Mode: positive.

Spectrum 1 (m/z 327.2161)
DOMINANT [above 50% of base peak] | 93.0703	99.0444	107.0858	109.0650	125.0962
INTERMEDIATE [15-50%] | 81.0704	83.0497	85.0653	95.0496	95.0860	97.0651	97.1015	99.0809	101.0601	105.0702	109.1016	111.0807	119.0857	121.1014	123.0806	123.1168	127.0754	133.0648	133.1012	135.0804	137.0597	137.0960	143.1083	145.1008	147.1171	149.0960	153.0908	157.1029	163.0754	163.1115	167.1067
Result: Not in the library, but it fragments like Sterebin A (CC(=O)C=CC1C(C)(O)C(O)C(O)C2C(C)(C)CCCC21C) offset by +15.9949 = +O. (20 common, 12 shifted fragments) Formula C18H30O5, [M+H]+. Treat the relationship as a lead only. RT = 3.0 min.
Peak formulas, by exact mass: 81.0704 = C6H9+ | 83.0497 = C5H7O+ | 85.0653 = C5H9O+ | 93.0703 = C7H9+ | 95.0496 = C6H7O+ | 95.0860 = C7H11+ | 97.0651 = C6H9O+ | 97.1015 = C7H13+ | 99.0444 = C5H7O2+ | 99.0809 = C6H11O+ | 101.0601 = C5H9O2+ | 105.0702 = C8H9+ | 107.0858 = C8H11+ | 109.0650 = C7H9O+ | 109.1016 = C8H13+ | 111.0807 = C7H11O+ | 119.0857 = C9H11+ | 121.1014 = C9H13+ | 123.1168 = C9H15+ | 127.0754 = C7H11O2+ | 133.0648 = C9H9O+ | 133.1012 = C10H13+ | 137.0597 = C8H9O2+ | 137.0960 = C9H13O+ | 145.1008 = C11H13+ | 147.1171 = C11H15+ | 149.0960 = C10H13O+ | 163.1115 = C11H15O+

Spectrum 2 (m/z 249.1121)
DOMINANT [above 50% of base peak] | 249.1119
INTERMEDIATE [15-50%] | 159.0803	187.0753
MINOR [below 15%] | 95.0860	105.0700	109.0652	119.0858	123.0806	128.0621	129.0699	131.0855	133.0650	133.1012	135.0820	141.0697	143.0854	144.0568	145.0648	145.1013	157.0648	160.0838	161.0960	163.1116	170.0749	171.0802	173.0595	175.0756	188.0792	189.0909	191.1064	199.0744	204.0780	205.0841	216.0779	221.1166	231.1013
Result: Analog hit: 1-[3-hydroxy-2-(2-hydroxypropan-2-yl)-2,3-dihydro-1-benzofuran-5-yl]ethanone | CC(=O)c1ccc2c(c1)C(O)C(C(C)(C)O)O2 | [M+H-H2O]+ | delta +30.0106 | +CH2O. (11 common, 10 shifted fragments) Ion formula C14H17O4+. Treat the relationship as a lead only. RT = 3.0 min.
Peak formulas, by exact mass: 95.0860 = C7H11+ | 105.0700 = C8H9+ | 119.0858 = C9H11+ | 129.0699 = C10H9+ | 131.0855 = C10H11+ | 133.1012 = C10H13+ | 141.0697 = C11H9+ | 144.0568 = C10H8O+• | 145.0648 = C10H9O+ | 145.1013 = C11H13+ | 157.0648 = C11H9O+ loss of C3H8O3 | 159.0803 = C11H11O+ loss of C3H6O3 | 161.0960 = C11H13O+ loss of C3H4O3 | 163.1116 = C11H15O+ loss of C3H2O3 | 171.0802 = C12H11O+ loss of C2H6O3 | 175.0756 = C11H11O2+ loss of C3H6O2 | 187.0753 = C12H11O2+ loss of C2H6O2 | 189.0909 = C12H13O2+ loss of C2H4O2 | 204.0780 = C12H12O3+• | 216.0779 = C13H12O3+• | 231.1013 = C14H15O3+ loss of H2O | 249.1119 = precursor

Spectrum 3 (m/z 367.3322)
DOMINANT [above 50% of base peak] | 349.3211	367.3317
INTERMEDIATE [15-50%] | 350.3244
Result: Likely formula C22H42N2O2 ([M+H]+, ion C22H43N2O2+). (p = 0.92). RT = 4.6 min.
Peak formulas, by exact mass: 349.3211 = C22H41N2O+ loss of H2O | 367.3317 = precursor
Structure candidates for C22H42N2O2 [M+H]+, most likely first: 12-hydroxy-N-pyrrolidin-1-yloctadec-9-enamide, CCCCCCC(O)CC=CCCCCCCCC(=O)NN1CCCC1 (14%) | CCCCCCC(O)CC=CCCCCCCCC1=NCCN1CCO (in silico) (5%) | CCCCCCC(O)CC=CCCCCCCCC(=O)N1CCNCC1 (in silico) (3%) | something else (78%)

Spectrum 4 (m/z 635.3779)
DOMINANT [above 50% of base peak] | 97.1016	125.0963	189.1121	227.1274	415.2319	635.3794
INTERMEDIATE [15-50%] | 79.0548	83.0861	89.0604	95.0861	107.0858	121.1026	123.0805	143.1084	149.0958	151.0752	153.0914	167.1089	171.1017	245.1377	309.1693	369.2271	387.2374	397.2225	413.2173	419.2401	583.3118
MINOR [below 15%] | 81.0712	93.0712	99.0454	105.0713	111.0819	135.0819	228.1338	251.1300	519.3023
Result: C35H55O10+ fits the precursor and fragments; [M+H]+ of C35H54O10. Structure not assigned. RT = 4.4 min.
Peak formulas, by exact mass: 79.0548 = C6H7+ | 83.0861 = C6H11+ | 95.0861 = C7H11+ | 97.1016 = C7H13+ | 107.0858 = C8H11+ | 149.0958 = C10H13O+ | 151.0752 = C9H11O2+ | 153.0914 = C9H13O2+ | 171.1017 = C9H15O3+ | 189.1121 = C9H17O4+ | 227.1274 = C12H19O4+ | 309.1693 = C17H25O5+ | 369.2271 = C20H33O6+ | 387.2374 = C20H35O7+ | 397.2225 = C21H33O7+ | 413.2173 = C21H33O8+ | 415.2319 = C21H35O8+ | 635.3794 = precursor

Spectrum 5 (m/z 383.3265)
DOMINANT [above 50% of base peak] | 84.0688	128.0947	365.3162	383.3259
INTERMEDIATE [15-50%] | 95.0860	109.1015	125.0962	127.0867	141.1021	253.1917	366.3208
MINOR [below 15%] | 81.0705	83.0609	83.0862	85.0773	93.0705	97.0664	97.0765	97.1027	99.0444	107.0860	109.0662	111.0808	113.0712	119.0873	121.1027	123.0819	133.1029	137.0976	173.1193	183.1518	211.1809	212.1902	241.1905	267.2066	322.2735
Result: Best ion formula, uncertain: C22H43N2O3+. (p = 0.59). RT = 4.7 min.
Peak formulas, by exact mass: 81.0705 = C6H9+ | 83.0609 = C4H7N2+ | 83.0862 = C6H11+ | 93.0705 = C7H9+ | 95.0860 = C7H11+ | 97.0765 = C5H9N2+ | 99.0444 = C5H7O2+ | 107.0860 = C8H11+ | 109.1015 = C8H13+ | 111.0808 = C7H11O+ | 113.0712 = C5H9N2O+ | 127.0867 = C6H11N2O+ | 141.1021 = C7H13N2O+ | 211.1809 = C12H23N2O+ | 241.1905 = C13H25N2O2+ | 253.1917 = C14H25N2O2+ | 267.2066 = C15H27N2O2+ | 322.2735 = C20H36NO2+ loss of C2H7NO | 365.3162 = C22H41N2O2+ loss of H2O | 383.3259 = precursor

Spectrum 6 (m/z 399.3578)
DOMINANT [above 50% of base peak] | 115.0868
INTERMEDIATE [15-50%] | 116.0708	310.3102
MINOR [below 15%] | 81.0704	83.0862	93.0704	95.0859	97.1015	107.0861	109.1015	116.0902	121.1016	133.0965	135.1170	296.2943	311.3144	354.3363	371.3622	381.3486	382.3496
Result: Likely formula C23H46N2O3 ([M+H]+, ion C23H47N2O3+). (p = 0.93). RT = 5.7 min.
Peak formulas, by exact mass: 81.0704 = C6H9+ | 83.0862 = C6H11+ | 93.0704 = C7H9+ | 95.0859 = C7H11+ | 109.1015 = C8H13+ | 115.0868 = C5H11N2O+ | 116.0708 = C5H10NO2+ | 133.0965 = C5H13N2O2+ | 310.3102 = C20H40NO+ loss of C3H7NO2 | 354.3363 = C22H44NO2+ loss of CH3NO | 381.3486 = C23H45N2O2+ loss of H2O

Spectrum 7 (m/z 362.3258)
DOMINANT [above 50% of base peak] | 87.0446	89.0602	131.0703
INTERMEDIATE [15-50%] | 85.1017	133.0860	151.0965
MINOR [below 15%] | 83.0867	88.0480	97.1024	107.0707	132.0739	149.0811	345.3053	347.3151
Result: Likely formula C20H40O4 ([M+NH4]+, ion C20H44NO4+). (p = 0.80). RT = 6.2 min.
Peak formulas, by exact mass: 85.1017 = C6H13+ | 87.0446 = C4H7O2+ | 107.0707 = C4H11O3+ | 131.0703 = C6H11O3+ | 149.0811 = C6H13O4+ | 151.0965 = C6H15O4+
Structure candidates for C20H40O4 [M+NH4]+, most likely first: CCCCCCCCCCCCCCOCCOCCOC(C)=O (in silico) (12%) | something else (88%)

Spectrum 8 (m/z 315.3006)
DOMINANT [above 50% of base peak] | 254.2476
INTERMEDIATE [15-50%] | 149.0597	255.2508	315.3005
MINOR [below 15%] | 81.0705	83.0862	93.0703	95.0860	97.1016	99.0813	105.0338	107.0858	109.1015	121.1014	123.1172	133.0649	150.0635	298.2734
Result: Likely formula C18H38N2O2 ([M+H]+, ion C18H39N2O2+). (p = 0.97). RT = 4.8 min.
Peak formulas, by exact mass: 81.0705 = C6H9+ | 83.0862 = C6H11+ | 95.0860 = C7H11+ | 97.1016 = C7H13+ | 109.1015 = C8H13+ | 254.2476 = C16H32NO+ loss of C2H7NO | 298.2734 = C18H36NO2+ loss of NH3 | 315.3005 = precursor

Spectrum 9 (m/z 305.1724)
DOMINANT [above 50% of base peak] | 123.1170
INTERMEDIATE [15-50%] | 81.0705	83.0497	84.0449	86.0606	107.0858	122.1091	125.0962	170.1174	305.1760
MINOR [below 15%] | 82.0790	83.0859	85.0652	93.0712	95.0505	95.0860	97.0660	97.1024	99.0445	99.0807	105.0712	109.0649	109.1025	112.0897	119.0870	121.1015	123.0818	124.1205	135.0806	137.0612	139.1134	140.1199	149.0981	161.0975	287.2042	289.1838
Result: The ion is C16H26NaO4+. Another ion of the same compound would help confirm this. (p = 0.95). RT = 4.2 min.
Peak formulas, by exact mass: 81.0705 = C6H9+ | 83.0497 = C5H7O+ | 83.0859 = C6H11+ | 85.0652 = C5H9O+ | 95.0860 = C7H11+ | 99.0445 = C5H7O2+ | 99.0807 = C6H11O+ | 107.0858 = C8H11+ | 109.0649 = C7H9O+ | 121.1015 = C9H13+ | 123.1170 = C9H15+ | 305.1760 = precursor

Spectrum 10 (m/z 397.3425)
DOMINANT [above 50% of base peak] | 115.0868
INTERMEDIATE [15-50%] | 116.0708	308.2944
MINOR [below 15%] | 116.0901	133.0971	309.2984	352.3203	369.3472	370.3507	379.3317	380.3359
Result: Likely formula C23H44N2O3 ([M+H]+, ion C23H45N2O3+). Likely class: Fatty Acyls. (p = 0.93). RT = 5.5 min.
Peak formulas, by exact mass: 115.0868 = C5H11N2O+ | 116.0708 = C5H10NO2+ | 133.0971 = C5H13N2O2+ | 308.2944 = C20H38NO+ loss of C3H7NO2 | 352.3203 = C22H42NO2+ loss of CH3NO | 369.3472 = C22H45N2O2+ loss of CO | 379.3317 = C23H43N2O2+ loss of H2O

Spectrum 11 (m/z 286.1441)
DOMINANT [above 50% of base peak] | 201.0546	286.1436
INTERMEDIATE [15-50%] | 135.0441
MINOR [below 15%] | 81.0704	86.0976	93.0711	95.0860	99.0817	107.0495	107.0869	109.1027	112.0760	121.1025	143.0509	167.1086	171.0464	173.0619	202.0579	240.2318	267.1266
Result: The ion is C17H20NO3+. Likely class: Benzodioxoles. (p = 1.00). RT = 4.7 min.
Peak formulas, by exact mass: 81.0704 = C6H9+ | 95.0860 = C7H11+ | 107.0495 = C7H7O+ | 112.0760 = C6H10NO+ | 135.0441 = C8H7O2+ | 201.0546 = C12H9O3+ loss of C5H11N | 286.1436 = precursor

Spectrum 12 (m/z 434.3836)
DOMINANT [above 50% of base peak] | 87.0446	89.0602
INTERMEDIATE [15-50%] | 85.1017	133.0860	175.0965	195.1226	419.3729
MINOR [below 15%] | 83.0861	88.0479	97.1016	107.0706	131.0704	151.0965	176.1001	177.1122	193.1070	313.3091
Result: Likely formula C24H48O5 ([M+NH4]+, ion C24H52NO5+). (p = 0.83). RT = 6.6 min.
Peak formulas, by exact mass: 85.1017 = C6H13+ | 87.0446 = C4H7O2+ | 97.1016 = C7H13+ | 107.0706 = C4H11O3+ | 131.0704 = C6H11O3+ | 175.0965 = C8H15O4+ | 193.1070 = C8H17O5+ | 195.1226 = C8H19O5+
Structure candidates for C24H48O5 [M+NH4]+, most likely first: 2-[2-(2-hexadecoxyethoxy)ethoxy]ethyl acetate, CCCCCCCCCCCCCCCCOCCOCCOCCOC(C)=O (41%) | something else (59%)

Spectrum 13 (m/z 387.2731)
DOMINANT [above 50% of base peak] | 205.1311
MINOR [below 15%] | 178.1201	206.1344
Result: The ion is C20H36N4NaO2+. (p = 0.98). RT = 3.0 min.
Peak formulas, by exact mass: 178.1201 = C9H17NNaO+ | 205.1311 = C10H18N2NaO+

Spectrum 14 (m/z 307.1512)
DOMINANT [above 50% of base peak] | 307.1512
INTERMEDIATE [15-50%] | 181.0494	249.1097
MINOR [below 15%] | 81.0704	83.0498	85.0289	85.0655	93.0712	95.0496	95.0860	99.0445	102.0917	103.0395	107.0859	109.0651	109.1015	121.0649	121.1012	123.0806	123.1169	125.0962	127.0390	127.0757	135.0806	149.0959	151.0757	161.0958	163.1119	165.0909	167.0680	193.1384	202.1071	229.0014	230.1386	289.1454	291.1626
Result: Likely formula C15H24O5 ([M+Na]+, ion C15H24NaO5+). (p = 0.93). RT = 2.6 min.
Peak formulas, by exact mass: 81.0704 = C6H9+ | 83.0498 = C5H7O+ | 85.0289 = C4H5O2+ | 85.0655 = C5H9O+ | 95.0496 = C6H7O+ | 95.0860 = C7H11+ | 99.0445 = C5H7O2+ | 103.0395 = C4H7O3+ | 107.0859 = C8H11+ | 109.0651 = C7H9O+ | 109.1015 = C8H13+ | 121.0649 = C8H9O+ | 121.1012 = C9H13+ | 123.1169 = C9H15+ | 127.0390 = C6H7O3+ | 127.0757 = C7H11O2+ | 149.0959 = C10H13O+ | 151.0757 = C9H11O2+ | 161.0958 = C11H13O+ | 163.1119 = C11H15O+ | 165.0909 = C10H13O2+ | 167.0680 = C7H12NaO3+ | 181.0494 = C9H9O4+ | 249.1097 = C12H18NaO4+ loss of C3H6O | 307.1512 = precursor

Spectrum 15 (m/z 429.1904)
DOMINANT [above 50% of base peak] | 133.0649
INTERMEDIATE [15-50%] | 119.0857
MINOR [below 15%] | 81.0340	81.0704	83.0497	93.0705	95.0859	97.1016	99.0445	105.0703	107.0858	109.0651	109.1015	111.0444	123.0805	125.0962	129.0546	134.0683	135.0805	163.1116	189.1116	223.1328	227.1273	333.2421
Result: The ion is C24H29O7+. (p = 0.93). RT = 4.4 min.
Peak formulas, by exact mass: 81.0340 = C5H5O+ | 93.0705 = C7H9+ | 99.0445 = C5H7O2+ | 105.0703 = C8H9+ | 107.0858 = C8H11+ | 119.0857 = C9H11+ | 133.0649 = C9H9O+ | 189.1116 = C9H17O4+ | 227.1273 = C12H19O4+

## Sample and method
Listed for the study as a whole: Homo sapiens, environmental samples
Mass spectrometer: Orbitrap (Q-Exactive)
Preparation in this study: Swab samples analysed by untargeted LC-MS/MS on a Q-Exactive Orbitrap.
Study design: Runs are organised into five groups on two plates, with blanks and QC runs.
Material: swab
MassIVE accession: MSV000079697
